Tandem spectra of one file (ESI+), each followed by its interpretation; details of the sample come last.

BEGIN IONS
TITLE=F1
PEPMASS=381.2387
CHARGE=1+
105.070 100 C8H9+
119.086 60 C9H11+
381.239 49 precursor
246.185 45 C16H24NO+
229.159 43 C16H21O+
109.101 28 C8H13+
95.086 18 C7H11+
201.164 18 C15H21+
211.148 15
145.101 14 C11H13+
169.101 12 C13H13+
118.050 12 C4H8NO3+
131.086 6 C10H11+
187.148 6 C14H19+
185.133 5 C14H17+
196.125 5
183.117 4 C14H15+
83.086 4
157.101 3
133.101 3
159.117 3
155.086 3
END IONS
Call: Precursor ion composition C20H33N2O5+; no structure assigned. It comes off at 312 s.

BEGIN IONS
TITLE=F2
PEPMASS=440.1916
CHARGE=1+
405.154 100 C21H25O8+ (H2O + NH3 lost)
359.149 65 C20H23O6+ (CH7NO3 lost)
423.164 63 C21H27O9+ (NH3 lost)
387.144 60 C21H23O7+ (2 H2O + NH3 lost)
341.138 44 C20H21O5+ (CH9NO4 lost)
377.160 39 C20H25O7+ (CH5NO2 lost)
387.182 38
313.144 37 C19H21O4+
405.194 28
128.107 26
404.073 26
299.128 26 C18H19O4+
341.176 23
345.133 22 C19H21O6+ (C2H9NO3 lost)
331.155 22 C19H23O5+
369.171 21
363.144 21 C19H23O7+ (C2H7NO2 lost)
369.132 20
359.187 19
327.123 18 C19H19O5+
295.133 18 C19H19O3+
323.128 17 C20H19O4+
END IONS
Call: Composition C21H30NO9+; not identified further. Estimated probability 1.00. It comes off at 310 s.

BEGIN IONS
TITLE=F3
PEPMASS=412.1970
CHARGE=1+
377.160 100 C20H25O7+ (H2O + NH3 lost)
359.149 67 C20H23O6+ (2 H2O + NH3 lost)
331.155 63 C19H23O5+ (CH7NO3 lost)
395.171 61 C20H27O8+ (NH3 lost)
313.144 44 C19H21O4+ (CH9NO4 lost)
377.122 34
349.166 31 C19H25O6+ (CH5NO2 lost)
341.138 26 C20H21O5+ (H9NO3 lost)
285.149 26 C18H21O3+
349.128 26 C18H21O7+ (C2H9NO lost)
317.139 22 C18H21O5+ (C2H9NO3 lost)
331.117 22 C18H19O6+ (C2H11NO2 lost)
395.131 21
303.159 20 C18H23O4+
271.133 20 C17H19O3+
299.128 20 C18H19O4+
186.059 19
335.149 16 C18H23O6+ (C2H7NO2 lost)
243.139 16 C16H19O2+
229.123 15 C15H17O2+
359.187 14
204.069 14
END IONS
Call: Ion C20H30NO8+, likely [M+NH4]+ of C20H26O8; structure open. Estimated probability 0.96. It comes off at 311 s.

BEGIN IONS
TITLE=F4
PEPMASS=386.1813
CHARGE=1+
351.144 100 C18H23O7+ (H2O + NH3 lost)
305.139 60 C17H21O5+ (CH7NO3 lost)
333.133 54 C18H21O6+ (2 H2O + NH3 lost)
369.155 46 C18H25O8+ (NH3 lost)
323.149 40 C17H23O6+ (CH5NO2 lost)
287.128 33 C17H19O4+ (CH9NO4 lost)
259.133 29 C16H19O3+
333.170 27
291.123 25 C16H19O5+ (C2H9NO3 lost)
245.118 24 C15H17O3+
315.123 23 C18H19O5+ (H9NO3 lost)
277.144 21 C16H21O4+
351.181 20
273.112 17 C16H17O4+
231.138 16 C15H19O2+
217.122 16 C14H17O2+
305.174 16
263.128 16 C15H19O4+
315.159 15
287.164 15
337.128 14 C17H21O7+ (CH7NO lost)
309.133 14 C16H21O6+ (C2H7NO2 lost)
END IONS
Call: Ion C18H28NO8+, likely [M+NH4]+ of C18H24O8; structure open. Estimated probability 0.99. It comes off at 312 s.

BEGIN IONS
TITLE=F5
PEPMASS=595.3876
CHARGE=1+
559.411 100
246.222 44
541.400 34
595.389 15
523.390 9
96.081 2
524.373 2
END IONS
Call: Unassigned. It comes off at 310 s.

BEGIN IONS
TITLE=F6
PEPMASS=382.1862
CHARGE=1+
347.149 100 C19H23O6+ (H2O + NH3 lost)
365.160 84 C19H25O7+ (NH3 lost)
301.144 55 C18H21O4+ (CH7NO3 lost)
329.139 50 C19H21O5+ (2 H2O + NH3 lost)
319.154 43 C18H23O5+ (CH5NO2 lost)
347.112 30
283.133 27 C18H19O3+ (CH9NO4 lost)
365.122 27
105.070 25 C8H9+
255.138 24 C17H19O2+
239.127 22 C13H19O4+
273.149 21 C17H21O3+
382.190 20 precursor
347.186 20
319.118 18 C17H19O6+ (C2H9NO lost)
119.086 18 C9H11+
241.123 17 C16H17O2+
329.175 16
287.128 16 C17H19O4+ (C2H9NO3 lost)
301.108 16 C17H17O5+ (C2H11NO2 lost)
259.133 14 C16H19O3+
273.113 13 C16H17O4+
END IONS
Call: Ion C19H28NO7+, likely [M+NH4]+ of C19H24O7; structure open. Estimated probability 0.97. It comes off at 309 s.

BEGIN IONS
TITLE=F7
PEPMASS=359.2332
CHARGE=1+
359.234 100 precursor
205.134 74 C12H17N2O+
149.096 26 C10H13O+
133.101 20 C10H13+
161.096 20 C11H13O+
164.107 20 C10H14NO+
135.081 17 C9H11O+
107.086 16 C8H11+
122.097 15 C8H12N+
176.107 14 C11H14NO+
196.133 12 C11H18NO2+
85.040 10 C3H5N2O+
146.096 10 C10H12N+
160.112 8 C11H14N+
178.123 7 C11H16NO+
105.070 7 C8H9+
93.070 7 C7H9+
188.107 5 C12H14NO+
97.040 5 C4H5N2O+
121.101 5 C9H13+
125.071 5 C6H9N2O+
91.054 5 C7H7+
END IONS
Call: Composition C21H31N2O3+; not identified further. Estimated probability 0.93. It comes off at 311 s.

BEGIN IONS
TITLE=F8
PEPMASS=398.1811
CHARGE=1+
363.144 100 C19H23O7+ (H2O + NH3 lost)
381.155 69 C19H25O8+ (NH3 lost)
317.139 61 C18H21O5+ (CH7NO3 lost)
345.170 55
345.133 52 C19H21O6+ (2 H2O + NH3 lost)
335.149 48 C18H23O6+ (CH5NO2 lost)
363.182 39
299.128 32 C18H19O4+ (CH9NO4 lost)
271.133 28 C17H19O3+
289.143 23 C17H21O4+
317.175 23
327.159 22
303.123 22 C17H19O5+ (C2H9NO3 lost)
299.164 21
257.117 20 C16H17O3+
275.128 20 C16H19O4+
143.107 19 C8H15O2+
229.122 18 C15H17O2+
243.138 18 C16H19O2+
327.123 16 C19H19O5+ (H9NO3 lost)
273.149 15 C17H21O3+
381.193 15
END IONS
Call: Ion C19H28NO8+, likely [M+NH4]+ of C19H24O8; structure open. Estimated probability 0.98. It comes off at 313 s.

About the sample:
Source given for the study: Ocean Environmental Samples
Instrument: Q Exactive
Sample metadata: method: Q Exactive LC-MS
Title: 220420 PlumesBlooms EnvMetabOrbi
MassIVE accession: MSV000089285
